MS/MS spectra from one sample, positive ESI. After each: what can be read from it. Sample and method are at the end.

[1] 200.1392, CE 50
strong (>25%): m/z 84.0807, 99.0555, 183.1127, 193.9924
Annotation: Ion formula C9H18N3O2+; adduct and structure open. RT = 19.2 min.
Peak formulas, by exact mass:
  84.0807 C5H10N+ (C4H8N2O2 lost)
  99.0555 C4H7N2O+ (C5H11NO lost)
  183.1127 C9H15N2O2+ (NH3 lost)
Structure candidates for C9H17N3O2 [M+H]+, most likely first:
  3-(4-aminobutyl)-6-methylpiperazine-2,5-dione, CC1NC(=O)C(CCCCN)NC1=O, p=0.07
  CC1NC(=O)NC1CCCCC(N)=O (in silico), p=0.03
  something else, p=0.90

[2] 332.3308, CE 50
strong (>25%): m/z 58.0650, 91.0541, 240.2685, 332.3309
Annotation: Benzyl-dimethyl-tetradecylammonium, CCCCCCCCCCCCCC[N+](C)(C)Cc1ccccc1 or a close isomer (C23H42N, [M]+). Class: Benzene and substituted derivatives. RT = 19.2 min.
Peak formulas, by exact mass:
  58.0650 C3H8N+
  91.0541 C7H7+
  240.2685 C16H34N+ (C7H8 lost)
  332.3309 precursor
Structure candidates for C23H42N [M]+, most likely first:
  Benzyl-dimethyl-tetradecylammonium, CCCCCCCCCCCCCC[N+](C)(C)Cc1ccccc1, p=0.97
  something else, p=0.03

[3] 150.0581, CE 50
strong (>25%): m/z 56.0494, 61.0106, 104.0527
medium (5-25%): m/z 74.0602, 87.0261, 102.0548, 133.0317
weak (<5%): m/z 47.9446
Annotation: Level 2: Methionine | C5H11NO2S | [M+H]+ | CSCCC(N)C(=O)O. (Organic acids and derivatives / Carboxylic acids and derivatives). RT = 19.2 min.
Peak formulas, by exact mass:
  56.0494 C3H6N+ (C2H6O2S lost)
  61.0106 C2H5S+ (C3H7NO2 lost)
  74.0602 C3H8NO+ (C2H4OS lost)
  87.0261 C4H7S+ (CH5NO2 lost)
  102.0548 C4H8NO2+ (CH4S lost)
  104.0527 C4H10NS+ (CH2O2 lost)
  133.0317 C5H9O2S+ (NH3 lost)

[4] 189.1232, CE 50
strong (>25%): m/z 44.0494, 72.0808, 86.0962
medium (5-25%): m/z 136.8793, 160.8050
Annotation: Ion C8H17N2O3+, likely [M+H]+ of C8H16N2O3; structure open. Class: Carboxylic acids and derivatives. RT = 19.2 min.
Peak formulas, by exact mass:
  44.0494 C2H6N+ (C6H11NO3 lost)
  72.0808 C4H10N+ (C4H7NO3 lost)
  86.0962 C5H12N+ (C3H5NO3 lost)
Structure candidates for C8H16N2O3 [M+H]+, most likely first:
  Gly-Ile, CCC(C)C(NC(=O)CN)C(=O)O, p=0.29
  something else, p=0.71

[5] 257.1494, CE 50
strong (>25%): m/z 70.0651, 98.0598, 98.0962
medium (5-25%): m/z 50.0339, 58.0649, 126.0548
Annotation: Ion C12H21N2O4+, likely [M+H]+ of C12H20N2O4; structure open. RT = 19.2 min.
Peak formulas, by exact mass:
  58.0649 C3H8N+ (C9H13NO4 lost)
  70.0651 C4H8N+ (C8H13NO4 lost)
  98.0598 C5H8NO+ (C7H13NO3 lost)
  98.0962 C6H12N+ (C6H9NO4 lost)
  126.0548 C6H8NO2+ (C6H13NO2 lost)
Structure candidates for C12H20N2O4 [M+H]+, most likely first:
  CCC(C)C(NC(=O)CN1CCCC1=O)C(=O)O, p=0.10
  CC(C)CC(NC(=O)C1CCCN1C=O)C(=O)O (in silico), p=0.06
  CCC(C)C(NC(=O)C1CCCN1C=O)C(=O)O (in silico), p=0.05
  CC(C)CC(NC(=O)CN1CCCC1=O)C(=O)O, p=0.03
  something else, p=0.76

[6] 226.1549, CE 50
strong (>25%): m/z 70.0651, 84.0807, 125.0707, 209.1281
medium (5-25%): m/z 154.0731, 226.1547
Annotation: Ion C11H20N3O2+, likely [M+H]+ of C11H19N3O2; structure open. Class: Carboxylic acids and derivatives. RT = 19.2 min.
Peak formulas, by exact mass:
  70.0651 C4H8N+ (C7H12N2O2 lost)
  84.0807 C5H10N+ (C6H10N2O2 lost)
  125.0707 C6H9N2O+ (C5H11NO lost)
  154.0731 C7H10N2O2+•
  209.1281 C11H17N2O2+ (NH3 lost)
  226.1547 precursor
Structure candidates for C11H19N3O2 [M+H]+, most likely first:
  NCCCCC1NC(=O)C2CCCN2C1=O, p=0.30
  something else, p=0.70

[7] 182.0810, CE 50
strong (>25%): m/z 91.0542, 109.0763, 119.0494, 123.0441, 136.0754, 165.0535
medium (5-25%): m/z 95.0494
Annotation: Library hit: Tyrosine; C9H11NO3; [M+H]+; NC(Cc1ccc(O)cc1)C(=O)O. RT = 19.2 min.
Peak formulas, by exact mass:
  91.0542 C7H7+ (C2H5NO3 lost)
  95.0494 C6H7O+ (C3H5NO2 lost)
  119.0494 C8H7O+ (CH5NO2 lost)
  123.0441 C7H7O2+ (C2H5NO lost)
  136.0754 C8H10NO+ (CH2O2 lost)

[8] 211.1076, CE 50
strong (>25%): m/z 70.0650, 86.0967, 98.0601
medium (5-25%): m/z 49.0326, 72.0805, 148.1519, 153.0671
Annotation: Ion formula C10H15N2O3+; adduct and structure open. RT = 19.2 min.
Peak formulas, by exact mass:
  70.0650 C4H8N+ (C6H7NO3 lost)
  72.0805 C4H10N+ (C6H5NO3 lost)
  86.0967 C5H12N+ (C5H3NO3 lost)
  98.0601 C5H8NO+ (C5H7NO2 lost)
Structure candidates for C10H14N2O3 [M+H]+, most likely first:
  Cyclic-Pro-hyp, O=C1C2CC(O)CN2C(=O)C2CCCN12, p=0.11
  something else, p=0.89

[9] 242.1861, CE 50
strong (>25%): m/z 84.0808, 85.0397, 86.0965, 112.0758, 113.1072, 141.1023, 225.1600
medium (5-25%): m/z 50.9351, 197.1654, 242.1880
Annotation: Ion C12H24N3O2+, likely [M+H]+ of C12H23N3O2; structure open. RT = 19.2 min.
Peak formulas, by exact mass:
  84.0808 C5H10N+ (C7H14N2O2 lost)
  85.0397 C3H5N2O+ (C9H19NO lost)
  86.0965 C5H12N+ (C7H12N2O2 lost)
  112.0758 C6H10NO+ (C6H14N2O lost)
  113.1072 C6H13N2+ (C6H11NO2 lost)
  141.1023 C7H13N2O+ (C5H11NO lost)
  197.1654 C11H21N2O+ (CH3NO lost)
  225.1600 C12H21N2O2+ (NH3 lost)
  242.1880 precursor
Structure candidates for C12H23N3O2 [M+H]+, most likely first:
  3-(4-aminobutyl)-6-(2-methylpropyl)piperazine-2,5-dione, CC(C)CC1NC(=O)C(CCCCN)NC1=O, p=0.34
  3-(4-aminobutyl)-6-[(2S)-butan-2-yl]piperazine-2,5-dione, CCC(C)C1NC(=O)C(CCCCN)NC1=O (in silico), p=0.12
  something else, p=0.54

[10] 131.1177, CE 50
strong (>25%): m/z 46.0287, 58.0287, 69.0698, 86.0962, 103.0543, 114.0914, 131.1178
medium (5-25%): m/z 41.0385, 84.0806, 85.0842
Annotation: Ion C6H15N2O+, likely [M+H]+ of C6H14N2O; structure open. Class: Carboxylic acids and derivatives. RT = 19.2 min.
Peak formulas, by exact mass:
  41.0385 C3H5+ (C3H10N2O lost)
  46.0287 CH4NO+ (C5H11N lost)
  58.0287 C2H4NO+ (C4H11N lost)
  69.0698 C5H9+ (CH6N2O lost)
  84.0806 C5H10N+ (CH5NO lost)
  86.0962 C5H12N+ (CH3NO lost)
  114.0914 C6H12NO+ (NH3 lost)
  131.1178 precursor
Structure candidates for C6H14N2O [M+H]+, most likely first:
  N-(5-aminopentyl)formamide, NCCCCCNC=O, p=0.45
  something else, p=0.55

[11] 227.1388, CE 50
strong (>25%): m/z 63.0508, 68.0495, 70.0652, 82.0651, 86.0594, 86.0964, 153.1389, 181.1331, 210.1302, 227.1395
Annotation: Ion C11H19N2O3+, likely [M+H]+ of C11H18N2O3; structure open. Class: Carboxylic acids and derivatives. RT = 19.2 min.
Peak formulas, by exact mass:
  68.0495 C4H6N+ (C7H13NO3 lost)
  70.0652 C4H8N+ (C7H11NO3 lost)
  82.0651 C5H8N+ (C6H11NO3 lost)
  86.0594 C4H8NO+ (C7H11NO2 lost)
  86.0964 C5H12N+ (C6H7NO3 lost)
  153.1389 C9H17N2+ (C2H2O3 lost)
  181.1331 C10H17N2O+ (CH2O2 lost)
  227.1395 precursor

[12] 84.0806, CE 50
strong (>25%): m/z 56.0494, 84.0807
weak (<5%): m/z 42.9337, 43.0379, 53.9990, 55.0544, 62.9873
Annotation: Ion C5H10N+, likely [M+H]+ of C5H9N; structure open. RT = 19.2 min.
Peak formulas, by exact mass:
  55.0544 C4H7+ (CH3N lost)
  56.0494 C3H6N+ (C2H4 lost)
  84.0807 precursor
Structure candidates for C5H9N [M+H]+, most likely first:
  Pentanenitrile, CCCCC#N, p=0.44
  2-methyl-1-azabicyclo[1.1.1]pentane, CC1C2CN1C2, p=0.12
  2-Methylbutyronitrile, CCC(C)C#N, p=0.07
  something else, p=0.37

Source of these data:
Species: Escherichia coli
Instrument: Thermo Orbitrap Exploris 240
Treatment: untreated growth control
Time: 2 h
Strain: clinical isolate
Material: culture supernatant
Sample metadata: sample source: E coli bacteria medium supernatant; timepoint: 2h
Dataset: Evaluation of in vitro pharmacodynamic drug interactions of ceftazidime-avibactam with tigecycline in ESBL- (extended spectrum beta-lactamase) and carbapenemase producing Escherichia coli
